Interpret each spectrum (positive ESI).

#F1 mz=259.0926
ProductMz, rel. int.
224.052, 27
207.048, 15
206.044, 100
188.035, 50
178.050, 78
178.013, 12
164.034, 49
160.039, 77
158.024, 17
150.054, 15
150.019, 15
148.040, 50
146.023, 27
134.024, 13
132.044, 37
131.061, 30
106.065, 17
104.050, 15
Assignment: Ion formula C10H15N2O6+; adduct and structure open. Observed at 1.8 min.
Peak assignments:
m/z 206.044 C10H8NO4+ (2 H2O + NH3 lost)
m/z 188.035 C10H6NO3+ (H9NO3 lost)
m/z 178.050 C9H8NO3+ (CH7NO3 lost)
m/z 164.034 C8H6NO3+ (C2H9NO3 lost)
m/z 160.039 C9H6NO2+ (CH9NO4 lost)
m/z 150.054 C8H8NO2+ (C2H7NO4 lost)
m/z 150.019 C7H4NO3+ (C3H11NO3 lost)
m/z 148.040 C8H6NO2+ (C2H9NO4 lost)
m/z 134.024 C7H4NO2+ (C3H11NO4 lost)
m/z 132.044 C8H6NO+ (C2H9NO5 lost)
m/z 131.061 C8H7N2+ (C2H8O6 lost)
m/z 106.065 C7H8N+ (C3H7NO6 lost)
m/z 104.050 C7H6N+ (C3H9NO6 lost)

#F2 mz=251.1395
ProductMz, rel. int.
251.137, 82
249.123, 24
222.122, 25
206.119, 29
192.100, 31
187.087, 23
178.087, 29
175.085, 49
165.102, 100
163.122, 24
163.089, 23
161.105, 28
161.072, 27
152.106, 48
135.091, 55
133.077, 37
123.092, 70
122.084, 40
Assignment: Ion formula probably C13H19N2O3+. Observed at 1.8 min.
Peak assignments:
m/z 251.137 precursor
m/z 192.100 C11H14NO2+ (C2H5NO lost)
m/z 187.087 C11H11N2O+ (C2H8O2 lost)
m/z 178.087 C10H12NO2+ (C3H7NO lost)
m/z 175.085 C10H11N2O+ (C3H8O2 lost)
m/z 165.102 C9H13N2O+ (C4H6O2 lost)
m/z 163.122 C10H15N2+ (C3H4O3 lost)
m/z 152.106 C9H14NO+ (C4H5NO2 lost)
m/z 133.077 C8H9N2+ (C5H10O3 lost)
m/z 123.092 C7H11N2+ (C6H8O3 lost)
m/z 122.084 C7H10N2+•

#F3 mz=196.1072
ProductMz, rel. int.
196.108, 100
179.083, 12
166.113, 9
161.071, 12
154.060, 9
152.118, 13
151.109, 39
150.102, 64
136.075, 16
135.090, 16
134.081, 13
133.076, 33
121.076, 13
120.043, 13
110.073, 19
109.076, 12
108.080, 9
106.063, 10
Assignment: Ion formula C9H14N3O2+; adduct and structure open. Observed at 1.9 min.
Peak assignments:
m/z 196.108 precursor
m/z 179.083 C9H11N2O2+ (NH3 lost)
m/z 161.071 C9H9N2O+ (H2O + NH3 lost)
m/z 154.060 C6H8N3O2+ (C3H6 lost)
m/z 152.118 C8H14N3+ (CO2 lost)
m/z 151.109 C8H13N3+•
m/z 150.102 C8H12N3+ (CH2O2 lost)
m/z 136.075 C8H10NO+ (CH4N2O lost)
m/z 133.076 C8H9N2+ (CH5NO2 lost)
m/z 121.076 C7H9N2+ (C2H5NO2 lost)
m/z 120.043 C7H6NO+ (C2H8N2O lost)
m/z 109.076 C6H9N2+ (C3H5NO2 lost)
m/z 108.080 C7H10N+ (C2H4N2O2 lost)

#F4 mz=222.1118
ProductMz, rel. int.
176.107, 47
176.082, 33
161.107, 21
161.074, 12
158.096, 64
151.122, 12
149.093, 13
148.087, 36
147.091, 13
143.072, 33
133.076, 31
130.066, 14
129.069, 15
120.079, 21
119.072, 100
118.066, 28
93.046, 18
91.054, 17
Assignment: Likely formula C12H15NO3 ([M+H]+, ion C12H16NO3+). Observed at 1.9 min.
Peak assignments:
m/z 176.107 C11H14NO+ (CH2O2 lost)
m/z 176.082 C11H12O2+•
m/z 158.096 C11H12N+ (CH2O2 + H2O lost)
m/z 148.087 C10H12O+•
m/z 143.072 C10H9N+•
m/z 130.066 C9H8N+ (C3H8O3 lost)
m/z 129.069 C10H9+ (C2H7NO3 lost)
m/z 119.072 C8H9N+•
m/z 118.066 C8H8N+ (C4H8O3 lost)
m/z 91.054 C7H7+ (C5H9NO3 lost)
Structure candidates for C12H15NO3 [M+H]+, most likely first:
2-(2-oxopropylamino)-3-phenylpropanoic acid, CC(=O)CNC(Cc1ccccc1)C(=O)O, p=0.42
other, p=0.58

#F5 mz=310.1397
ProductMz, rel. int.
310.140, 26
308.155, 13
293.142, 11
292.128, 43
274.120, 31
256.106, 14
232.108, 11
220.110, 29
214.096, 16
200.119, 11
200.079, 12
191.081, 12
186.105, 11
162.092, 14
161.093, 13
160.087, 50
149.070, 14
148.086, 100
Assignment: Likely formula C14H19N3O5 ([M+H]+, ion C14H20N3O5+). Observed at 2.0 min.
Peak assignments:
m/z 310.140 precursor
m/z 292.128 C14H18N3O4+ (H2O lost)
m/z 274.120 C14H16N3O3+ (2 H2O lost)
m/z 256.106 C14H14N3O2+ (3 H2O lost)
m/z 232.108 C12H14N3O2+ (C2H6O3 lost)
m/z 220.110 C13H16O3+•
m/z 214.096 C12H12N3O+ (C2H8O4 lost)
m/z 200.119 C12H14N3+ (C2H6O5 lost)
m/z 200.079 C8H12N2O4+•
m/z 191.081 C10H11N2O2+ (C4H9NO3 lost)
m/z 186.105 C13H14O+•
m/z 160.087 C9H10N3+ (C5H10O5 lost)
m/z 149.070 C8H9N2O+ (C6H11NO4 lost)
m/z 148.086 C8H10N3+ (C6H10O5 lost)
Structure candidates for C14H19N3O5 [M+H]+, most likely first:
Cn1cc2cc(NCC(=O)C(O)C(O)C(O)CO)ccc2n1 (in silico), p=0.11
other, p=0.89

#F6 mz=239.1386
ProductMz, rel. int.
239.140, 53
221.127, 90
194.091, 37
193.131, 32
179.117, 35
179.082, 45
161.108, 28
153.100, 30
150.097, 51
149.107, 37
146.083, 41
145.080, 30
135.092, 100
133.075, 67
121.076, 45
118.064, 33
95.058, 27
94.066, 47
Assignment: Ion formula probably C12H19N2O3+. Likely class: Benzene and substituted derivatives. Observed at 2.1 min.
Peak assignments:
m/z 239.140 precursor
m/z 221.127 C12H17N2O2+ (H2O lost)
m/z 179.117 C10H15N2O+ (C2H4O2 lost)
m/z 179.082 C9H11N2O2+ (C3H8O lost)
m/z 161.108 C10H13N2+ (C2H6O3 lost)
m/z 149.107 C9H13N2+ (C3H6O3 lost)
m/z 146.083 C9H10N2+•
m/z 133.075 C8H9N2+ (C4H10O3 lost)
m/z 121.076 C7H9N2+ (C5H10O3 lost)
m/z 118.064 C8H8N+ (C4H11NO3 lost)
m/z 94.066 C6H8N+ (C6H11NO3 lost)

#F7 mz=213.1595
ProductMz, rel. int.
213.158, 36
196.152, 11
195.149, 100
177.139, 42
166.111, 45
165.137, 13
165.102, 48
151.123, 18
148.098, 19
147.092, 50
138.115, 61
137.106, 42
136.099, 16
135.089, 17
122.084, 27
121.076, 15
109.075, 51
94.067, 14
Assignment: Ion formula C11H21N2O2+; adduct and structure open. Likely class: Azoles. Observed at 2.1 min.
Peak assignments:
m/z 213.158 precursor
m/z 195.149 C11H19N2O+ (H2O lost)
m/z 177.139 C11H17N2+ (2 H2O lost)
m/z 166.111 C9H14N2O+•
m/z 165.102 C9H13N2O+ (C2H8O lost)
m/z 151.123 C9H15N2+ (C2H6O2 lost)
m/z 137.106 C8H13N2+ (C3H8O2 lost)
m/z 136.099 C8H12N2+•
m/z 122.084 C7H10N2+•
m/z 109.075 C6H9N2+ (C5H12O2 lost)

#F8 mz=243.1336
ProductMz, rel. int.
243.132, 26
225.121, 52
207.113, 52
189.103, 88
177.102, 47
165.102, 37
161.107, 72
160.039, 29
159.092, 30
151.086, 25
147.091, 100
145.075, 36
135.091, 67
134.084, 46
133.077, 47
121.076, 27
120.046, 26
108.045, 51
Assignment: Likely formula C11H18N2O4 ([M+H]+, ion C11H19N2O4+). Observed at 2.2 min.
Peak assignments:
m/z 243.132 precursor
m/z 207.113 C11H15N2O2+ (2 H2O lost)
m/z 189.103 C11H13N2O+ (3 H2O lost)
m/z 177.102 C10H13N2O+ (CH6O3 lost)
m/z 165.102 C9H13N2O+ (C2H6O3 lost)
m/z 161.107 C10H13N2+ (CH6O4 lost)
m/z 159.092 C10H11N2+ (CH8O4 lost)
m/z 151.086 C8H11N2O+ (C3H8O3 lost)
m/z 145.075 C9H9N2+ (C2H10O4 lost)
m/z 134.084 C8H10N2+•
m/z 133.077 C8H9N2+ (C3H10O4 lost)
m/z 121.076 C7H9N2+ (C4H10O4 lost)
m/z 108.045 C6H6NO+ (C5H13NO3 lost)

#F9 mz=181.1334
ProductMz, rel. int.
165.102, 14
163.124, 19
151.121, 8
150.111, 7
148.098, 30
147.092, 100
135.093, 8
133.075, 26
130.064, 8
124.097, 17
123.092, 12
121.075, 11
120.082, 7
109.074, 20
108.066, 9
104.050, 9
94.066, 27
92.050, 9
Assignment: Likely formula C10H16N2O ([M+H]+, ion C10H17N2O+). Observed at 2.2 min.
Peak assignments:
m/z 165.102 C9H13N2O+ (CH4 lost)
m/z 163.124 C10H15N2+ (H2O lost)
m/z 133.075 C8H9N2+ (C2H8O lost)
m/z 123.092 C7H11N2+ (C3H6O lost)
m/z 121.075 C7H9N2+ (C3H8O lost)
m/z 104.050 C7H6N+ (C3H11NO lost)
m/z 94.066 C6H8N+ (C4H9NO lost)
m/z 92.050 C6H6N+ (C4H11NO lost)

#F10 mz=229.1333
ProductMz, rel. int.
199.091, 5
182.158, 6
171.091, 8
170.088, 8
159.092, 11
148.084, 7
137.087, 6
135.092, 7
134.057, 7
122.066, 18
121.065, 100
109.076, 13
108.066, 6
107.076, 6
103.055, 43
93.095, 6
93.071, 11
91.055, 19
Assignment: Likely formula C14H16N2O ([M+H]+, ion C14H17N2O+). Observed at 2.3 min.
Peak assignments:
m/z 171.091 C11H11N2+ (C3H6O lost)
m/z 159.092 C10H11N2+ (C4H6O lost)
m/z 121.065 C8H9O+ (C6H8N2 lost)
m/z 109.076 C6H9N2+ (C8H8O lost)
m/z 103.055 C8H7+ (C6H10N2O lost)
m/z 91.055 C7H7+ (C7H10N2O lost)

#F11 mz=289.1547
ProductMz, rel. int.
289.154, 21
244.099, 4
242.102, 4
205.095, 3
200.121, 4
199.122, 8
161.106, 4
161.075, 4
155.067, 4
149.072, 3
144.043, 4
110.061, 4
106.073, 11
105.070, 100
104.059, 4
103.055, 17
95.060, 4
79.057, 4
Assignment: Likely formula C16H20N2O3 ([M+H]+, ion C16H21N2O3+). Observed at 2.3 min.
Peak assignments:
m/z 199.122 C13H15N2+ (C3H6O3 lost)
m/z 105.070 C8H9+ (C8H12N2O3 lost)
m/z 103.055 C8H7+ (C8H14N2O3 lost)

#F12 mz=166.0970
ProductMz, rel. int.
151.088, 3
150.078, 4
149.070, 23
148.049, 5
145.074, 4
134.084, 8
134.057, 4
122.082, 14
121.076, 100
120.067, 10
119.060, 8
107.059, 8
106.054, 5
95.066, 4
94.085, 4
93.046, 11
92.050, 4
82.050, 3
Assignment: Likely formula C8H11N3O ([M+H]+, ion C8H12N3O+). Observed at 2.4 min.
Peak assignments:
m/z 149.070 C8H9N2O+ (NH3 lost)
m/z 121.076 C7H9N2+ (CH3NO lost)
m/z 119.060 C7H7N2+ (CH5NO lost)
Structure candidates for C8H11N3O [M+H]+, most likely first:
5,6,7,8-tetrahydroimidazo[1,2-a]pyridine-7-carboxamide, NC(=O)C1CCn2ccnc2C1, p=0.21
other, p=0.79

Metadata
Sample origin: Solanum tuberosum
Instrument: maXis Impact
This injection: method: C18 reversed-phase, positive polarity, maXis Impact; strain: Russet Burbank; material: potato tuber; flesh color: White; treatment: Chips
Dataset: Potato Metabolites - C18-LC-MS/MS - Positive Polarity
Tags: Potato metabolites
